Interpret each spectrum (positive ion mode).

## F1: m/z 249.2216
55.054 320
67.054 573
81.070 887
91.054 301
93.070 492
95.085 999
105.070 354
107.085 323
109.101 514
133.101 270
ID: Composition C17H29O+; not identified further. Confidence 1.00. Retention 470 s.
Fragment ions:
m/z 133.101 C10H13+
m/z 109.101 C8H13+
m/z 107.085 C8H11+
m/z 105.070 C8H9+
m/z 95.085 C7H11+
m/z 93.070 C7H9+
m/z 91.054 C7H7+
m/z 81.070 C6H9+
m/z 67.054 C5H7+
m/z 55.054 C4H7+

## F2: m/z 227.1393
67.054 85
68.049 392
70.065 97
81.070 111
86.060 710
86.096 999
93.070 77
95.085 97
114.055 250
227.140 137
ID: C11H18N2O3, [M+H]+: cyclo(L-Leu-L-4-Hyp) or an isomer (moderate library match). CC(C)CC1NC(=O)C2CC(O)CN2C1=O. Retention 457 s.
Fragment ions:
m/z 227.140 C11H19N2O3+ precursor
m/z 114.055 C5H8NO2+
m/z 93.070 C7H9+
m/z 86.096 C5H12N+
m/z 86.060 C4H8NO+
m/z 81.070 C6H9+
m/z 70.065 C4H8N+
m/z 68.049 C4H6N+
m/z 67.054 C5H7+

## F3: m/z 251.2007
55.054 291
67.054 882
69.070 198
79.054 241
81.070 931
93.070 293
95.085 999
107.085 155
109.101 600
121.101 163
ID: Composition C16H27O2+; not identified further. Likely class: Fatty Acyls. Confidence 1.00. Retention 463 s.
Fragment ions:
m/z 121.101 C9H13+
m/z 109.101 C8H13+
m/z 107.085 C8H11+
m/z 95.085 C7H11+
m/z 93.070 C7H9+
m/z 81.070 C6H9+
m/z 79.054 C6H7+
m/z 69.070 C5H9+
m/z 67.054 C5H7+
m/z 55.054 C4H7+

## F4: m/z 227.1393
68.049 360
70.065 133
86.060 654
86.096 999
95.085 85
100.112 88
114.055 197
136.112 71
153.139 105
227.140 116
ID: Formula C11H18N2O3, ion [M+H]+. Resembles cyclo(L-Leu-L-4-Hyp) (C1(=O)C(CC(C)C)NC(=O)C2CC(O)CN12) but not peak for peak; possibly an isomer. Retention 467 s.
Fragment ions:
m/z 227.140 C11H19N2O3+ precursor
m/z 153.139 C9H17N2+ loss of C2H2O3
m/z 136.112 C9H14N+ loss of C2H5NO3
m/z 114.055 C5H8NO2+
m/z 86.096 C5H12N+
m/z 86.060 C4H8NO+
m/z 68.049 C4H6N+

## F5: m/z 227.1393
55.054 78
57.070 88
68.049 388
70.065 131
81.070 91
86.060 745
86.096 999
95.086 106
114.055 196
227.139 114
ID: Level 3: C11H18N2O3 | [M+H]+ | cyclo(L-Leu-L-4-Hyp) or isomer | CC(C)CC1NC(=O)C2CC(O)CN2C1=O. Retention 464 s.
Fragment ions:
m/z 227.139 C11H19N2O3+ precursor
m/z 114.055 C5H8NO2+
m/z 86.096 C5H12N+
m/z 86.060 C4H8NO+
m/z 81.070 C6H9+
m/z 70.065 C4H8N+
m/z 68.049 C4H6N+

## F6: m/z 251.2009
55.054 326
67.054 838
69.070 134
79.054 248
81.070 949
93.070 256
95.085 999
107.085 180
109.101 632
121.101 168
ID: Composition C16H27O2+; not identified further. Confidence 1.00. Retention 457 s.
Fragment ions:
m/z 121.101 C9H13+
m/z 109.101 C8H13+
m/z 107.085 C8H11+
m/z 95.085 C7H11+
m/z 93.070 C7H9+
m/z 81.070 C6H9+
m/z 79.054 C6H7+
m/z 69.070 C5H9+
m/z 67.054 C5H7+
m/z 55.054 C4H7+

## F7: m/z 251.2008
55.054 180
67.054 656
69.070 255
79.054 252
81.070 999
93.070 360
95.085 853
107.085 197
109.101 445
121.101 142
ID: Composition C16H27O2+; not identified further. Likely class: Fatty Acyls. Confidence 1.00. Retention 472 s.
Fragment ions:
m/z 121.101 C9H13+
m/z 109.101 C8H13+
m/z 107.085 C8H11+
m/z 95.085 C7H11+
m/z 93.070 C7H9+
m/z 81.070 C6H9+
m/z 79.054 C6H7+
m/z 69.070 C5H9+
m/z 67.054 C5H7+
m/z 55.054 C4H7+

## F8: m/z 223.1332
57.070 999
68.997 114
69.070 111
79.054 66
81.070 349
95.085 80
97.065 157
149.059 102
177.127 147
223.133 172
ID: C13H19O3+; most likely C13H18O3 as [M+H]+. No structure assigned. Confidence 0.86. Retention 477 s.
Fragment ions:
m/z 223.133 C13H19O3+ precursor
m/z 177.127 C12H17O+ loss of CH2O2
m/z 149.059 C9H9O2+ loss of C4H10O
m/z 97.065 C6H9O+
m/z 95.085 C7H11+
m/z 81.070 C6H9+
m/z 79.054 C6H7+
m/z 69.070 C5H9+
m/z 68.997 C3HO2+
m/z 57.070 C4H9+

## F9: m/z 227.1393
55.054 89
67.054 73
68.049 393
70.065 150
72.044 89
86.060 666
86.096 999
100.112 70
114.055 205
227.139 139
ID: Tentative: cyclo(L-Leu-L-4-Hyp) (C11H18N2O3, [M+H]+), CC(C)CC1NC(=O)C2CC(O)CN2C1=O, or a close isomer. Class: Organic acids and derivatives > Carboxylic acids and derivatives. Retention 473 s.
Fragment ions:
m/z 227.139 C11H19N2O3+ precursor
m/z 114.055 C5H8NO2+
m/z 86.096 C5H12N+
m/z 86.060 C4H8NO+
m/z 72.044 C3H6NO+
m/z 70.065 C4H8N+
m/z 68.049 C4H6N+
m/z 67.054 C5H7+

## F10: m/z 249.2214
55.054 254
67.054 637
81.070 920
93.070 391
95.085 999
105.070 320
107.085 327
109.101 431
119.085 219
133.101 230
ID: Composition C17H29O+; not identified further. Confidence 1.00. Retention 464 s.
Fragment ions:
m/z 133.101 C10H13+
m/z 119.085 C9H11+
m/z 109.101 C8H13+
m/z 107.085 C8H11+
m/z 105.070 C8H9+
m/z 95.085 C7H11+
m/z 93.070 C7H9+
m/z 81.070 C6H9+
m/z 67.054 C5H7+
m/z 55.054 C4H7+

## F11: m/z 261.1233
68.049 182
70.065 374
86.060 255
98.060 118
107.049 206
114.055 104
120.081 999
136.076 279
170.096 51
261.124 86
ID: Composition C14H17N2O3+; not identified further. Likely class: Carboxylic acids and derivatives. Confidence 1.00. Retention 452 s.
Fragment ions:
m/z 261.124 C14H17N2O3+ precursor
m/z 170.096 C12H12N+ loss of C2H5NO3
m/z 136.076 C8H10NO+
m/z 120.081 C8H10N+
m/z 114.055 C5H8NO2+
m/z 107.049 C7H7O+
m/z 98.060 C5H8NO+
m/z 86.060 C4H8NO+
m/z 70.065 C4H8N+
m/z 68.049 C4H6N+

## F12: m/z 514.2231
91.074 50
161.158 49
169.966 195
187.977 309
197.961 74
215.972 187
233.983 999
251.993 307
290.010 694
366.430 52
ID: Unassigned. Retention 483 s.

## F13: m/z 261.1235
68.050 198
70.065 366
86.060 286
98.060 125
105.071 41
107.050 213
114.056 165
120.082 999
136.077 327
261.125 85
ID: C14H17N2O3+; most likely C14H16N2O3 as [M+H]+. No structure assigned. Confidence 0.93. Retention 466 s.
Fragment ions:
m/z 261.125 C14H17N2O3+ precursor
m/z 120.082 C8H10N+
m/z 114.056 C5H8NO2+
m/z 107.050 C7H7O+
m/z 98.060 C5H8NO+
m/z 86.060 C4H8NO+
m/z 70.065 C4H8N+
m/z 68.050 C4H6N+
Chance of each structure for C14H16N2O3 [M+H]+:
cyclo(Phe-4-Hyp), O=C1C(Cc2ccccc2)N=C(O)C2CC(O)CN12 (30%)
cyclo(tyrosyl-prolyl), O=C1NC(Cc2ccc(O)cc2)C(=O)N2CCCC12 (27%)
cyclo(-L-Phe-D-6-Hyp), O=C1C(Cc2ccccc2)N=C(O)C2(O)CCCN12 (9%)
O=C1NC(Cc2ccccc2)C(=O)N2CCC(O)C12 (3%)
something else (31%)

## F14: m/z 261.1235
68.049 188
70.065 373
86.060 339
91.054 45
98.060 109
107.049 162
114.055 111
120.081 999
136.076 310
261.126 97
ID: Composition C14H17N2O3+; not identified further. Likely class: Carboxylic acids and derivatives. Confidence 1.00. Retention 473 s.
Fragment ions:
m/z 136.076 C8H10NO+
m/z 120.081 C8H10N+
m/z 114.055 C5H8NO2+
m/z 107.049 C7H7O+
m/z 98.060 C5H8NO+
m/z 91.054 C7H7+
m/z 86.060 C4H8NO+
m/z 70.065 C4H8N+
m/z 68.049 C4H6N+

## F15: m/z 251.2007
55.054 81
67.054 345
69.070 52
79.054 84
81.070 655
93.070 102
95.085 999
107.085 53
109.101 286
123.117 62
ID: Composition C16H27O2+; not identified further. Likely class: Fatty Acyls. Confidence 1.00. Retention 453 s.
Fragment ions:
m/z 123.117 C9H15+
m/z 109.101 C8H13+
m/z 107.085 C8H11+
m/z 95.085 C7H11+
m/z 93.070 C7H9+
m/z 81.070 C6H9+
m/z 79.054 C6H7+
m/z 69.070 C5H9+
m/z 67.054 C5H7+
m/z 55.054 C4H7+

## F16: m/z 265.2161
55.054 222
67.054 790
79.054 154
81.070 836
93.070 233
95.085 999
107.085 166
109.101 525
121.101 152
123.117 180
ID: Composition C17H29O2+; not identified further. Confidence 1.00. Retention 452 s.
Fragment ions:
m/z 123.117 C9H15+
m/z 121.101 C9H13+
m/z 109.101 C8H13+
m/z 107.085 C8H11+
m/z 95.085 C7H11+
m/z 93.070 C7H9+
m/z 81.070 C6H9+
m/z 79.054 C6H7+
m/z 67.054 C5H7+
m/z 55.054 C4H7+

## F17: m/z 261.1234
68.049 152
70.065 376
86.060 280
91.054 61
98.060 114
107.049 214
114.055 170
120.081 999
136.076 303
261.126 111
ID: Composition C14H17N2O3+; not identified further. Likely class: Carboxylic acids and derivatives. Confidence 1.00. Retention 456 s.
Fragment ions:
m/z 261.126 C14H17N2O3+ precursor
m/z 136.076 C8H10NO+
m/z 120.081 C8H10N+
m/z 114.055 C5H8NO2+
m/z 107.049 C7H7O+
m/z 98.060 C5H8NO+
m/z 91.054 C7H7+
m/z 86.060 C4H8NO+
m/z 70.065 C4H8N+
m/z 68.049 C4H6N+

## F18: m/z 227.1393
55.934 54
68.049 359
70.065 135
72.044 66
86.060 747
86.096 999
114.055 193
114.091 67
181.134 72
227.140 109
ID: Tentative: cyclo(L-Leu-L-4-Hyp) (C11H18N2O3, [M+H]+), CC(C)CC1NC(=O)C2CC(O)CN2C1=O, or a close isomer. Compound class: Organic acids and derivatives > Carboxylic acids and derivatives. Retention 487 s.
Fragment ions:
m/z 227.140 C11H19N2O3+ precursor
m/z 181.134 C10H17N2O+ loss of CH2O2
m/z 114.091 C6H12NO+
m/z 114.055 C5H8NO2+
m/z 86.096 C5H12N+
m/z 86.060 C4H8NO+
m/z 72.044 C3H6NO+
m/z 70.065 C4H8N+
m/z 68.049 C4H6N+

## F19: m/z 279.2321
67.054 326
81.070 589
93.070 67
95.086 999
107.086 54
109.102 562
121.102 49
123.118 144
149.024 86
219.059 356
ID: Composition C18H31O2+; not identified further. Likely class: Fatty Acyls. Confidence 1.00. Retention 470 s.
Fragment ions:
m/z 123.118 C9H15+
m/z 121.102 C9H13+
m/z 109.102 C8H13+
m/z 107.086 C8H11+
m/z 95.086 C7H11+
m/z 93.070 C7H9+
m/z 81.070 C6H9+
m/z 67.054 C5H7+

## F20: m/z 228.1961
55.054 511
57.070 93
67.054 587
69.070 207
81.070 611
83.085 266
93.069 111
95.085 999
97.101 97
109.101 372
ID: Composition C13H26NO2+; not identified further. Confidence 1.00. Retention 467 s.
Fragment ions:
m/z 109.101 C8H13+
m/z 97.101 C7H13+
m/z 95.085 C7H11+
m/z 93.069 C7H9+
m/z 83.085 C6H11+
m/z 81.070 C6H9+
m/z 69.070 C5H9+
m/z 67.054 C5H7+
m/z 57.070 C4H9+
m/z 55.054 C4H7+

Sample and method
Species: Amycolatopsis japonicum
MS platform: Orbitrap ID-X
Study design: Spatial metabolomics of Amycolatopsis japonicum on agar plates interacting with different soil bacterial strains. The design compares a strain with a deletion of the EDDS biosynthesis gene with a strain of Sp44 as interaction partners, sampled at several positions on the plate.
Preparation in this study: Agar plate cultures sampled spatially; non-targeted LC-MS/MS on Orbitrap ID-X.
This injection: setting: agar plate
Data set: Spatial Metabolomics of Amycolatopsis japonicum and different soil strain interactions
Accession: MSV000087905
